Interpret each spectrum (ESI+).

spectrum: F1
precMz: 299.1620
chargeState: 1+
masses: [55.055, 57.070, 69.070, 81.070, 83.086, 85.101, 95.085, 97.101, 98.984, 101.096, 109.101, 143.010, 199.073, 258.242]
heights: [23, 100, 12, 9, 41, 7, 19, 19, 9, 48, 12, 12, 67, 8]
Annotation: Ion formula C12H28O6P+; adduct and structure open. Likely class: Organic phosphoric acids and derivatives. RT = 10.7 min.
Fragment ions: m/z 55.055 C4H7+ | m/z 57.070 C4H9+ | m/z 69.070 C5H9+ | m/z 81.070 C6H9+ | m/z 83.086 C6H11+ | m/z 85.101 C6H13+ | m/z 95.085 C7H11+ | m/z 97.101 C7H13+ | m/z 98.984 H4O4P+ | m/z 101.096 C6H13O+ loss of C6H15O5P | m/z 109.101 C8H13+ loss of C4H15O6P | m/z 143.010 C2H8O5P+ loss of C10H20O | m/z 199.073 C6H16O5P+ loss of C6H12O

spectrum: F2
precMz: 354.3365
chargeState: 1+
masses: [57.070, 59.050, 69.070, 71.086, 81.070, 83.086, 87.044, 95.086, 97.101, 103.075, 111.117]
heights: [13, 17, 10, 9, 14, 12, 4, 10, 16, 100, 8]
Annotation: Ion formula C22H44NO2+; adduct and structure open. RT = 10.7 min.
Fragment ions: m/z 57.070 C4H9+ | m/z 59.050 C3H7O+ | m/z 69.070 C5H9+ | m/z 71.086 C5H11+ | m/z 81.070 C6H9+ | m/z 83.086 C6H11+ | m/z 87.044 C4H7O2+ | m/z 95.086 C7H11+ | m/z 97.101 C7H13+ | m/z 103.075 C5H11O2+ | m/z 111.117 C8H15+

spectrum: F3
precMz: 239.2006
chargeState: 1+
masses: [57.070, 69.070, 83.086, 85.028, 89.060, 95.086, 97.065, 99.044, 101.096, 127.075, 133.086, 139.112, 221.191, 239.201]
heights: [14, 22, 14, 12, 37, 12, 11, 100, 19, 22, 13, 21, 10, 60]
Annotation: Ion formula C15H27O2+; adduct and structure open. RT = 10.7 min.
Fragment ions: m/z 57.070 C4H9+ loss of C11H18O2 | m/z 69.070 C5H9+ loss of C10H18O2 | m/z 83.086 C6H11+ loss of C9H16O2 | m/z 85.028 C4H5O2+ loss of C11H22 | m/z 95.086 C7H11+ loss of C8H16O2 | m/z 97.065 C6H9O+ loss of C9H18O | m/z 99.044 C5H7O2+ loss of C10H20 | m/z 101.096 C6H13O+ loss of C9H14O | m/z 127.075 C7H11O2+ loss of C8H16 | m/z 139.112 C9H15O+ loss of C6H12O | m/z 221.191 C15H25O+ loss of H2O | m/z 239.201 C15H27O2+ precursor

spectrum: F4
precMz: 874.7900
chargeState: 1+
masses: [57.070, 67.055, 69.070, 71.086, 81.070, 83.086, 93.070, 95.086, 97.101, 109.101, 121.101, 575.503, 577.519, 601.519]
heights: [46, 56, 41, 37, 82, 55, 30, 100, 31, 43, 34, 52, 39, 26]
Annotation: Lipid: TG 52:3 (C55H100O6, [M+NH4]+). RT = 10.7 min.
Fragment ions: m/z 57.070 C4H9+ | m/z 67.055 C5H7+ | m/z 69.070 C5H9+ | m/z 71.086 C5H11+ | m/z 81.070 C6H9+ | m/z 83.086 C6H11+ | m/z 93.070 C7H9+ | m/z 95.086 C7H11+ | m/z 97.101 C7H13+ | m/z 109.101 C8H13+ | m/z 121.101 C9H13+ | m/z 575.503 C37H67O4+ | m/z 577.519 C37H69O4+ | m/z 601.519 C39H69O4+

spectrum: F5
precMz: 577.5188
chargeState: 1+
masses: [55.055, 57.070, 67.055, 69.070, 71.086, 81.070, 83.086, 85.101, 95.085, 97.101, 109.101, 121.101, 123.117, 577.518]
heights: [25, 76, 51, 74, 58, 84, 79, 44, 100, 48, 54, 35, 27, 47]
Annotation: Ion formula C37H69O4+; adduct and structure open. Likely class: Glycerolipids. RT = 10.7 min.
Fragment ions: m/z 55.055 C4H7+ | m/z 57.070 C4H9+ | m/z 67.055 C5H7+ | m/z 69.070 C5H9+ | m/z 71.086 C5H11+ | m/z 81.070 C6H9+ | m/z 83.086 C6H11+ | m/z 85.101 C6H13+ | m/z 95.085 C7H11+ | m/z 97.101 C7H13+ | m/z 109.101 C8H13+ | m/z 121.101 C9H13+ | m/z 123.117 C9H15+ | m/z 577.518 C37H69O4+ precursor

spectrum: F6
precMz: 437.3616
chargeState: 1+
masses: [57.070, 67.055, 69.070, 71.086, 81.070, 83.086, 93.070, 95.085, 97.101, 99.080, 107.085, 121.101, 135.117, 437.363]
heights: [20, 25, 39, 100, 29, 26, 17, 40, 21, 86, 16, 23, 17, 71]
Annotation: Ion C27H49O4+, likely [M+H-H2O]+ of C27H50O5; structure open. Likely class: Glycerolipids. RT = 10.7 min.
Fragment ions: m/z 57.070 C4H9+ | m/z 67.055 C5H7+ | m/z 69.070 C5H9+ | m/z 71.086 C5H11+ | m/z 81.070 C6H9+ | m/z 83.086 C6H11+ | m/z 93.070 C7H9+ | m/z 95.085 C7H11+ | m/z 97.101 C7H13+ | m/z 99.080 C6H11O+ | m/z 107.085 C8H11+ | m/z 121.101 C9H13+ | m/z 135.117 C10H15+ | m/z 437.363 C27H49O4+ precursor

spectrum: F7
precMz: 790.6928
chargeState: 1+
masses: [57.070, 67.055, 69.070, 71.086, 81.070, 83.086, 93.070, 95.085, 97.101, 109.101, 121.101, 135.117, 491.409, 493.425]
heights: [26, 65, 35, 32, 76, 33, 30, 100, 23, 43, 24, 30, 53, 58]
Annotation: triacylglycerol; TG 46:3; C49H88O6; [M+NH4]+. RT = 10.8 min.
Fragment ions: m/z 57.070 C4H9+ | m/z 67.055 C5H7+ | m/z 69.070 C5H9+ | m/z 71.086 C5H11+ | m/z 81.070 C6H9+ | m/z 83.086 C6H11+ | m/z 93.070 C7H9+ | m/z 95.085 C7H11+ | m/z 97.101 C7H13+ | m/z 109.101 C8H13+ | m/z 121.101 C9H13+ | m/z 135.117 C10H15+ | m/z 491.409 C31H55O4+ | m/z 493.425 C31H57O4+

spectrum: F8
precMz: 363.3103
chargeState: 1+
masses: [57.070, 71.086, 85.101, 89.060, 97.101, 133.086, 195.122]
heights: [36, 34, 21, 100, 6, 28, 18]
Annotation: Tentative: 3,6,9,12-Tetraoxatetracosan-1-ol (C20H42O5, [M+H]+), C(CCCCCCC)CCCCOCCOCCOCCOCCO, or a close isomer. Chain isomers are possible. RT = 10.8 min.
Fragment ions: m/z 57.070 C4H9+ | m/z 71.086 C5H11+ | m/z 85.101 C6H13+ | m/z 97.101 C7H13+ | m/z 195.122 C8H19O5+ loss of C12H24

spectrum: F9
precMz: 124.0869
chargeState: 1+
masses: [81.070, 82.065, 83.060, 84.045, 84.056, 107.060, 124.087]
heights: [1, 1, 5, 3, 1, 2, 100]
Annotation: Ion formula C6H10N3+; adduct and structure open. Likely class: Diazines. RT = 10.8 min.
Fragment ions: m/z 82.065 C5H8N+ loss of CH2N2 | m/z 83.060 C4H7N2+ loss of C2H3N | m/z 84.056 C3H6N3+ loss of C3H4 | m/z 107.060 C6H7N2+ loss of NH3 | m/z 124.087 C6H10N3+ precursor

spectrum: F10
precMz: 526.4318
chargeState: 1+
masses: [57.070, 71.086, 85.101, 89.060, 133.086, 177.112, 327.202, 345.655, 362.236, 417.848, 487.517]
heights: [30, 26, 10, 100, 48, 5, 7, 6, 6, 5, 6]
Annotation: Ion C27H60NO8+, likely [M+NH4]+ of C27H56O8; structure open. Likely class: Organooxygen compounds. RT = 10.8 min.
Fragment ions: m/z 57.070 C4H9+ | m/z 71.086 C5H11+ | m/z 85.101 C6H13+ | m/z 327.202 C14H31O8+ loss of C13H29N
Ranked candidates for C27H56O8 [M+NH4]+: CCCCCCCCCCCCCOCCOCCOCCOCCOCCOCCOCCO 0.50 | CC(C)CCCCCCCCCCOCCOCCOCCOCCOCCOCCOCCO 0.04 | not listed 0.46

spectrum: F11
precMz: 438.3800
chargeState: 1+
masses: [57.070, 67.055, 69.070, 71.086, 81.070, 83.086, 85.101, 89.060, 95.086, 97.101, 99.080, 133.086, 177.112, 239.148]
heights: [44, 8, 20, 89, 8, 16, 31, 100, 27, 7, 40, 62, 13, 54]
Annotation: Ion C23H52NO6+, likely [M+NH4]+ of C23H48O6; structure open. Likely class: Organooxygen compounds. RT = 10.8 min.
Fragment ions: m/z 57.070 C4H9+ | m/z 67.055 C5H7+ | m/z 69.070 C5H9+ | m/z 71.086 C5H11+ | m/z 81.070 C6H9+ | m/z 83.086 C6H11+ | m/z 85.101 C6H13+ | m/z 95.086 C7H11+ | m/z 97.101 C7H13+ | m/z 99.080 C6H11O+ | m/z 239.148 C10H23O6+ loss of C13H29N
Ranked candidates for C23H48O6 [M+NH4]+: 2-[2-[2-[2-(2-tridecoxyethoxy)ethoxy]ethoxy]ethoxy]ethanol, CCCCCCCCCCCCCOCCOCCOCCOCCOCCO 0.30 | not listed 0.70

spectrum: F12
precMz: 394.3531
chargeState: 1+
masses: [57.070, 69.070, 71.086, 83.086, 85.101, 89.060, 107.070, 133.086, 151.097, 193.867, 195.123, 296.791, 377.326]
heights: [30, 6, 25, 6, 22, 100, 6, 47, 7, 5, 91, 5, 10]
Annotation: Ion C21H48NO5+, likely [M+NH4]+ of C21H44O5; structure open. Likely class: Organooxygen compounds. RT = 10.8 min.
Fragment ions: m/z 57.070 C4H9+ | m/z 69.070 C5H9+ | m/z 71.086 C5H11+ | m/z 83.086 C6H11+ | m/z 85.101 C6H13+ | m/z 107.070 C4H11O3+ | m/z 151.097 C6H15O4+ | m/z 195.123 C8H19O5+ loss of C13H29N | m/z 377.326 C21H45O5+ loss of NH3
Ranked candidates for C21H44O5 [M+NH4]+: 2-[2-[2-(2-tridecoxyethoxy)ethoxy]ethoxy]ethanol, CCCCCCCCCCCCCOCCOCCOCCOCCO 0.30 | 2-[2-[2-[2-(11-methyldodecoxy)ethoxy]ethoxy]ethoxy]ethanol, CC(C)CCCCCCCCCCOCCOCCOCCOCCO 0.05 | not listed 0.65

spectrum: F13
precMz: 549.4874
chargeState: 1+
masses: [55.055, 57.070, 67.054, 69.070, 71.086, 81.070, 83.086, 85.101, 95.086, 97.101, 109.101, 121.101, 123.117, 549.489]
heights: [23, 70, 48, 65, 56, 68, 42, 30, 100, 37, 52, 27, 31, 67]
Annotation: Ion formula C35H65O4+; adduct and structure open. Likely class: Glycerolipids. RT = 10.8 min.
Fragment ions: m/z 55.055 C4H7+ | m/z 57.070 C4H9+ | m/z 67.054 C5H7+ | m/z 69.070 C5H9+ | m/z 71.086 C5H11+ | m/z 81.070 C6H9+ | m/z 83.086 C6H11+ | m/z 85.101 C6H13+ | m/z 95.086 C7H11+ | m/z 97.101 C7H13+ | m/z 109.101 C8H13+ | m/z 121.101 C9H13+ | m/z 123.117 C9H15+ | m/z 549.489 C35H65O4+ precursor

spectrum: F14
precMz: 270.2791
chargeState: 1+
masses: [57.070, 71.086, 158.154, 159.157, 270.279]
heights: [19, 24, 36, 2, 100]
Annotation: Ion C17H36NO+, likely [M+H]+ of C17H35NO; structure open. RT = 10.9 min.
Fragment ions: m/z 57.070 C4H9+ | m/z 71.086 C5H11+ loss of C12H25NO | m/z 158.154 C9H20NO+ loss of C8H16 | m/z 270.279 C17H36NO+ precursor
Ranked candidates for C17H35NO [M+H]+: N,N-bis(2-ethylhexyl)formamide, CCCCC(CC)CN(C=O)CC(CC)CCCC 0.16 | N,N-dioctylformamide, CCCCCCCCN(C=O)CCCCCCCC 0.06 | N-octylnonanamide, CCCCCCCCNC(=O)CCCCCCCC 0.04 | not listed 0.74

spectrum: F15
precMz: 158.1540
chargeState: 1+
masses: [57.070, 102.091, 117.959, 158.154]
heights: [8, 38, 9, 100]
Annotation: Ion C9H20NO+, likely [M+H]+ of C9H19NO; structure open. RT = 10.9 min.
Fragment ions: m/z 57.070 C4H9+ loss of C5H11NO | m/z 102.091 C5H12NO+ loss of C4H8 | m/z 158.154 C9H20NO+ precursor

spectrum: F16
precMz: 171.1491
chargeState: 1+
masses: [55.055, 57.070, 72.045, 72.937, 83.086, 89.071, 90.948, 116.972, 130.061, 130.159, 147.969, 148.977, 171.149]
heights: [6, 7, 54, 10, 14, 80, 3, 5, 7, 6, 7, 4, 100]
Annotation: Ion C9H19N2O+, likely [M+H]+ of C9H18N2O; structure open. RT = 11.1 min.
Fragment ions: m/z 55.055 C4H7+ loss of C5H12N2O | m/z 57.070 C4H9+ loss of C5H10N2O | m/z 72.045 C3H6NO+ loss of C6H13N | m/z 83.086 C6H11+ loss of C3H8N2O | m/z 89.071 C3H9N2O+ loss of C6H10 | m/z 171.149 C9H19N2O+ precursor
Ranked candidates for C9H18N2O [M+H]+: 3-Cyclohexyl-1,1-dimethylurea, CN(C)C(=O)NC1CCCCC1 0.29 | not listed 0.71

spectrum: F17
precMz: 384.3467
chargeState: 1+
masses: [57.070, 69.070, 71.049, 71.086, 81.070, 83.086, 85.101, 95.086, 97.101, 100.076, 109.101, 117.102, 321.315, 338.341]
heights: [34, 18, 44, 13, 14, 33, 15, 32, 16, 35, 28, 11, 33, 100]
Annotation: Ion C23H46NO3+, likely [M+H]+ of C23H45NO3; structure open. RT = 11.1 min.
Fragment ions: m/z 57.070 C4H9+ | m/z 69.070 C5H9+ | m/z 71.049 C4H7O+ | m/z 71.086 C5H11+ | m/z 81.070 C6H9+ | m/z 83.086 C6H11+ | m/z 85.101 C6H13+ | m/z 95.086 C7H11+ | m/z 97.101 C7H13+ | m/z 100.076 C5H10NO+ | m/z 109.101 C8H13+ | m/z 321.315 C22H41O+ loss of CH5NO2 | m/z 338.341 C22H44NO+ loss of CH2O2
Ranked candidates for C23H45NO3 [M+H]+: N-Stearoyl valine, CCCCCCCCCCCCCCCCCC(=O)NC(C(=O)O)C(C)C 0.07 | 23-amino-23-oxotricosanoic acid, NC(=O)CCCCCCCCCCCCCCCCCCCCCC(=O)O 0.03 | not listed 0.90

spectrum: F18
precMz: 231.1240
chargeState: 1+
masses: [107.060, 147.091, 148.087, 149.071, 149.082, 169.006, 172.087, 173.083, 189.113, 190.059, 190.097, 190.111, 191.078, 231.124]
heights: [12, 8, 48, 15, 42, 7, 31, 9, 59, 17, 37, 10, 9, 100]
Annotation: Ion formula C12H15N4O+; adduct and structure open. RT = 11.1 min.
Fragment ions: m/z 107.060 C6H7N2+ loss of C6H8N2O | m/z 147.091 C9H11N2+ loss of C3H4N2O | m/z 148.087 C8H10N3+ loss of C4H5NO | m/z 149.071 C8H9N2O+ loss of C4H6N2 | m/z 149.082 C7H9N4+ loss of C5H6O | m/z 172.087 C10H10N3+ loss of C2H5NO | m/z 173.083 C9H9N4+ loss of C3H6O | m/z 189.113 C10H13N4+ loss of C2H2O | m/z 190.097 C10H12N3O+ loss of C2H3N | m/z 190.111 C11H14N2O+• | m/z 231.124 C12H15N4O+ precursor

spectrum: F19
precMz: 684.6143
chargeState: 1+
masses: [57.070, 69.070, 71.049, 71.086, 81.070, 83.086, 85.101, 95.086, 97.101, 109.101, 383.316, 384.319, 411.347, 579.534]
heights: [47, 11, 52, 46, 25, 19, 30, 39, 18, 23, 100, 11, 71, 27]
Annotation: Ion C41H82NO6+, likely [M+NH4]+ of C41H78O6; structure open. Likely class: Glycerolipids. RT = 11.1 min.
Fragment ions: m/z 57.070 C4H9+ | m/z 69.070 C5H9+ | m/z 71.049 C4H7O+ | m/z 71.086 C5H11+ | m/z 81.070 C6H9+ | m/z 83.086 C6H11+ | m/z 85.101 C6H13+ | m/z 95.086 C7H11+ | m/z 97.101 C7H13+ | m/z 109.101 C8H13+ | m/z 383.316 C23H43O4+ | m/z 411.347 C25H47O4+ | m/z 579.534 C37H71O4+ loss of C4H11NO2

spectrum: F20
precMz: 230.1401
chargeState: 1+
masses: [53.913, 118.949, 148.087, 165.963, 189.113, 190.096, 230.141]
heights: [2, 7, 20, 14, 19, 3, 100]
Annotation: Ion formula C12H16N5+; adduct and structure open. This ion alone may not settle the call. RT = 11.5 min.
Fragment ions: m/z 148.087 C8H10N3+ loss of C4H6N2 | m/z 189.113 C10H13N4+ loss of C2H3N | m/z 230.141 C12H16N5+ precursor

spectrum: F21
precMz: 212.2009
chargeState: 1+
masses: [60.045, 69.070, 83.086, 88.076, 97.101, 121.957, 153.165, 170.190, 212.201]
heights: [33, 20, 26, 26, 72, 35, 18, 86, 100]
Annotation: Ion formula C13H26NO+; adduct and structure open. RT = 11.6 min.
Fragment ions: m/z 60.045 C2H6NO+ loss of C11H20 | m/z 69.070 C5H9+ loss of C8H17NO | m/z 83.086 C6H11+ loss of C7H15NO | m/z 88.076 C4H10NO+ loss of C9H16 | m/z 97.101 C7H13+ loss of C6H13NO | m/z 170.190 C11H24N+ loss of C2H2O | m/z 212.201 C13H26NO+ precursor

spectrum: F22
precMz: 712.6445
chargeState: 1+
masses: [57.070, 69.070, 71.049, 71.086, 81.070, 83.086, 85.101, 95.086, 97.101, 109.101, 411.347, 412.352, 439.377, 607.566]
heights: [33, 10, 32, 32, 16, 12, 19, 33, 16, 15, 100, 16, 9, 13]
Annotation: Ion C43H86NO6+, likely [M+NH4]+ of C43H82O6; structure open. Likely class: Glycerolipids. RT = 11.6 min.
Fragment ions: m/z 57.070 C4H9+ | m/z 69.070 C5H9+ | m/z 71.049 C4H7O+ | m/z 71.086 C5H11+ | m/z 81.070 C6H9+ | m/z 83.086 C6H11+ | m/z 85.101 C6H13+ | m/z 95.086 C7H11+ | m/z 97.101 C7H13+ | m/z 109.101 C8H13+ | m/z 411.347 C25H47O4+ | m/z 439.377 C27H51O4+ | m/z 607.566 C39H75O4+ loss of C4H11NO2

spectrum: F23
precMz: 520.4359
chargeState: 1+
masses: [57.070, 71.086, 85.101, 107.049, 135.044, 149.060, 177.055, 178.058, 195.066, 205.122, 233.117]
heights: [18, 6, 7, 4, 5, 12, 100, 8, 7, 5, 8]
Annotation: Ion C32H58NO4+, likely [M+NH4]+ of C32H54O4; structure open. RT = 11.8 min.
Fragment ions: m/z 57.070 C4H9+ | m/z 71.086 C5H11+ | m/z 85.101 C6H13+ | m/z 107.049 C7H7O+ | m/z 135.044 C8H7O2+ | m/z 149.060 C9H9O2+ | m/z 177.055 C10H9O3+ | m/z 195.066 C10H11O4+ | m/z 205.122 C13H17O2+ | m/z 233.117 C14H17O3+

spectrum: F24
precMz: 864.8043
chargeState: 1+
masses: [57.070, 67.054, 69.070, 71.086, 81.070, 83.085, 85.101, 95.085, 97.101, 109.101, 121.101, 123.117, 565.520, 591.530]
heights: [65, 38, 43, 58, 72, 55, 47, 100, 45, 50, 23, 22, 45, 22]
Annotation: triacylglycerol; TG 51:1; C54H102O6; [M+NH4]+. RT = 11.8 min.
Fragment ions: m/z 57.070 C4H9+ | m/z 67.054 C5H7+ | m/z 69.070 C5H9+ | m/z 71.086 C5H11+ | m/z 81.070 C6H9+ | m/z 83.085 C6H11+ | m/z 85.101 C6H13+ | m/z 95.085 C7H11+ | m/z 97.101 C7H13+ | m/z 109.101 C8H13+ | m/z 121.101 C9H13+ | m/z 123.117 C9H15+ | m/z 565.520 C36H69O4+

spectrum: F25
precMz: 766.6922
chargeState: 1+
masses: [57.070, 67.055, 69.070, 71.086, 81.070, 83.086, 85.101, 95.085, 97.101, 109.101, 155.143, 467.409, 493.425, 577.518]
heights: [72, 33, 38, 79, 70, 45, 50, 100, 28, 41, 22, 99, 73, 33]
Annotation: [M+NH4]+ of TG 44:1, C47H88O6 (rule-based lipid annotation). Only the total of carbons and double bonds is known. RT = 11.8 min.
Fragment ions: m/z 57.070 C4H9+ | m/z 67.055 C5H7+ | m/z 69.070 C5H9+ | m/z 71.086 C5H11+ | m/z 81.070 C6H9+ | m/z 83.086 C6H11+ | m/z 85.101 C6H13+ | m/z 95.085 C7H11+ | m/z 97.101 C7H13+ | m/z 109.101 C8H13+ | m/z 155.143 C10H19O+ | m/z 467.409 C29H55O4+ | m/z 493.425 C31H57O4+ | m/z 577.518 C37H69O4+ loss of C10H23NO2

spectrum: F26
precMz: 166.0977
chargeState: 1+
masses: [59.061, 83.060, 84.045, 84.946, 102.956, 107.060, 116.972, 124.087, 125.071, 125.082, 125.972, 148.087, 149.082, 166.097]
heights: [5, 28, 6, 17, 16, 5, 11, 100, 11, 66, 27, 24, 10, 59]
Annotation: Ion C8H12N3O+, likely [M+H]+ of C8H11N3O; structure open. RT = 11.9 min.
Fragment ions: m/z 59.061 C2H7N2+ loss of C6H5NO | m/z 83.060 C4H7N2+ loss of C4H5NO | m/z 84.045 C4H6NO+ loss of C4H6N2 | m/z 107.060 C6H7N2+ loss of C2H5NO | m/z 124.087 C6H10N3+ loss of C2H2O | m/z 125.071 C6H9N2O+ loss of C2H3N | m/z 148.087 C8H10N3+ loss of H2O | m/z 166.097 C8H12N3O+ precursor
Ranked candidates for C8H11N3O [M+H]+: N-(4,6-dimethylpyrimidin-2-yl)acetamide, CC(=O)Nc1nc(C)cc(C)n1 0.08 | N-(2,6-dimethylpyrimidin-4-yl)acetamide, CC(=O)Nc1cc(C)nc(C)n1 (in silico) 0.04 | 1-(4,6-dimethyl-1,3,5-triazin-2-yl)propan-2-one, CC(=O)Cc1nc(C)nc(C)n1 0.04 | not listed 0.84

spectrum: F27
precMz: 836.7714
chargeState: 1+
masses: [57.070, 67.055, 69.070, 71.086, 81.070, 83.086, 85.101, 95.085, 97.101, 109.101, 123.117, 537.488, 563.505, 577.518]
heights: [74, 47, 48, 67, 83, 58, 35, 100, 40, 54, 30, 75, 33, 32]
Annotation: Lipid: TG 49:1 (C52H98O6, [M+NH4]+). RT = 11.9 min.
Fragment ions: m/z 57.070 C4H9+ | m/z 67.055 C5H7+ | m/z 69.070 C5H9+ | m/z 71.086 C5H11+ | m/z 81.070 C6H9+ | m/z 83.086 C6H11+ | m/z 85.101 C6H13+ | m/z 95.085 C7H11+ | m/z 97.101 C7H13+ | m/z 109.101 C8H13+ | m/z 123.117 C9H15+ | m/z 537.488 C34H65O4+ | m/z 563.505 C36H67O4+ | m/z 577.518 C37H69O4+

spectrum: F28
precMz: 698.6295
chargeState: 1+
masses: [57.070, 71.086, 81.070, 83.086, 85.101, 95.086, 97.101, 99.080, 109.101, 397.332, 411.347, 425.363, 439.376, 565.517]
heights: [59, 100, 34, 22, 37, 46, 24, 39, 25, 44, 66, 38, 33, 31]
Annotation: Level 3: TG 39:0 | C42H80O6 | [M+NH4]+. RT = 12.0 min.
Fragment ions: m/z 57.070 C4H9+ | m/z 71.086 C5H11+ | m/z 81.070 C6H9+ | m/z 83.086 C6H11+ | m/z 85.101 C6H13+ | m/z 95.086 C7H11+ | m/z 97.101 C7H13+ | m/z 99.080 C6H11O+ | m/z 109.101 C8H13+ | m/z 397.332 C24H45O4+ | m/z 411.347 C25H47O4+ | m/z 425.363 C26H49O4+ | m/z 439.376 C27H51O4+ | m/z 565.517 C36H69O4+ loss of C6H15NO2

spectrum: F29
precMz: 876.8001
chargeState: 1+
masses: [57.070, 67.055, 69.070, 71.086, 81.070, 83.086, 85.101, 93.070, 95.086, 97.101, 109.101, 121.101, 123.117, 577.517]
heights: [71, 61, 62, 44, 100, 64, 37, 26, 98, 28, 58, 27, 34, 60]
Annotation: Tentative composition C55H106NO6+. RT = 12.3 min.
Fragment ions: m/z 57.070 C4H9+ | m/z 67.055 C5H7+ | m/z 69.070 C5H9+ | m/z 71.086 C5H11+ | m/z 81.070 C6H9+ | m/z 83.086 C6H11+ | m/z 85.101 C6H13+ | m/z 93.070 C7H9+ | m/z 95.086 C7H11+ | m/z 97.101 C7H13+ | m/z 109.101 C8H13+ | m/z 121.101 C9H13+ | m/z 123.117 C9H15+ | m/z 577.517 C37H69O4+

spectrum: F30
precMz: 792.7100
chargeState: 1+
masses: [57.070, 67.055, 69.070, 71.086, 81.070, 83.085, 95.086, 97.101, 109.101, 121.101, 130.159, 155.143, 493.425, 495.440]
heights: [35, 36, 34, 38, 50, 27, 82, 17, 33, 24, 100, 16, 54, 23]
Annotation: Ion formula C49H94NO6+; adduct and structure open. Likely class: Glycerolipids. RT = 12.3 min.
Fragment ions: m/z 57.070 C4H9+ | m/z 67.055 C5H7+ | m/z 69.070 C5H9+ | m/z 71.086 C5H11+ | m/z 81.070 C6H9+ | m/z 83.085 C6H11+ | m/z 95.086 C7H11+ | m/z 97.101 C7H13+ | m/z 109.101 C8H13+ | m/z 121.101 C9H13+ | m/z 155.143 C10H19O+ | m/z 493.425 C31H57O4+ | m/z 495.440 C31H59O4+

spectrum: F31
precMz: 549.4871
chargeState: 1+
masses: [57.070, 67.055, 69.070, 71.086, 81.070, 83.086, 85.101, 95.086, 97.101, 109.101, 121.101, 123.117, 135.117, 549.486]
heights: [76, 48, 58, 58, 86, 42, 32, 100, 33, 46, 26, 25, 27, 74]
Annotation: Ion C35H65O4+, likely [M+H-H2O]+ of C35H66O5; structure open. Likely class: Glycerolipids. RT = 12.3 min.
Fragment ions: m/z 57.070 C4H9+ | m/z 67.055 C5H7+ | m/z 69.070 C5H9+ | m/z 71.086 C5H11+ | m/z 81.070 C6H9+ | m/z 83.086 C6H11+ | m/z 85.101 C6H13+ | m/z 95.086 C7H11+ | m/z 97.101 C7H13+ | m/z 109.101 C8H13+ | m/z 121.101 C9H13+ | m/z 123.117 C9H15+ | m/z 135.117 C10H15+ | m/z 549.486 C35H65O4+ precursor

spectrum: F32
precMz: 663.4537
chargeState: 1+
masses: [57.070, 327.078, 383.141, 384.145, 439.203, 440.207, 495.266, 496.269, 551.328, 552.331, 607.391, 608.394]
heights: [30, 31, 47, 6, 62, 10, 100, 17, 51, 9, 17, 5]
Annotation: [M+H]+, C42H63O4P, CC(C)(C)c1ccc(OP(=O)(Oc2ccc(C(C)(C)C)cc2C(C)(C)C)Oc2ccc(C(C)(C)C)cc2C(C)(C)C)c(C(C)(C)C)c1, Tris(2,4-di-tert-butylphenyl)phosphate [level 2]. Belongs to Organic acids and derivatives / Organic phosphoric acids and derivatives. RT = 12.3 min.
Fragment ions: m/z 327.078 C18H16O4P+ | m/z 383.141 C22H24O4P+ | m/z 439.203 C26H32O4P+ | m/z 495.266 C30H40O4P+ loss of C12H24 | m/z 551.328 C34H48O4P+ loss of C8H16 | m/z 607.391 C38H56O4P+ loss of C4H8

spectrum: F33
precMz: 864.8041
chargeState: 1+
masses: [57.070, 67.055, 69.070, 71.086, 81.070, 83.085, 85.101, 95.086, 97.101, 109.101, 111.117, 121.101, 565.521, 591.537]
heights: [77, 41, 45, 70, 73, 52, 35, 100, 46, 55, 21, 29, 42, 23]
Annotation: Lipid: TG 51:1 (C54H102O6, [M+NH4]+). RT = 12.3 min.
Fragment ions: m/z 57.070 C4H9+ | m/z 67.055 C5H7+ | m/z 69.070 C5H9+ | m/z 71.086 C5H11+ | m/z 81.070 C6H9+ | m/z 83.085 C6H11+ | m/z 85.101 C6H13+ | m/z 95.086 C7H11+ | m/z 97.101 C7H13+ | m/z 109.101 C8H13+ | m/z 111.117 C8H15+ | m/z 121.101 C9H13+ | m/z 565.521 C36H69O4+ | m/z 591.537 C38H71O4+

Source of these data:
Acquired on: Q Exactive
This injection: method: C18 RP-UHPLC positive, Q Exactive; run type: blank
Project: cheese cultures - Jan 2018
Keywords: cheese, bacteria, fungi, untargeted
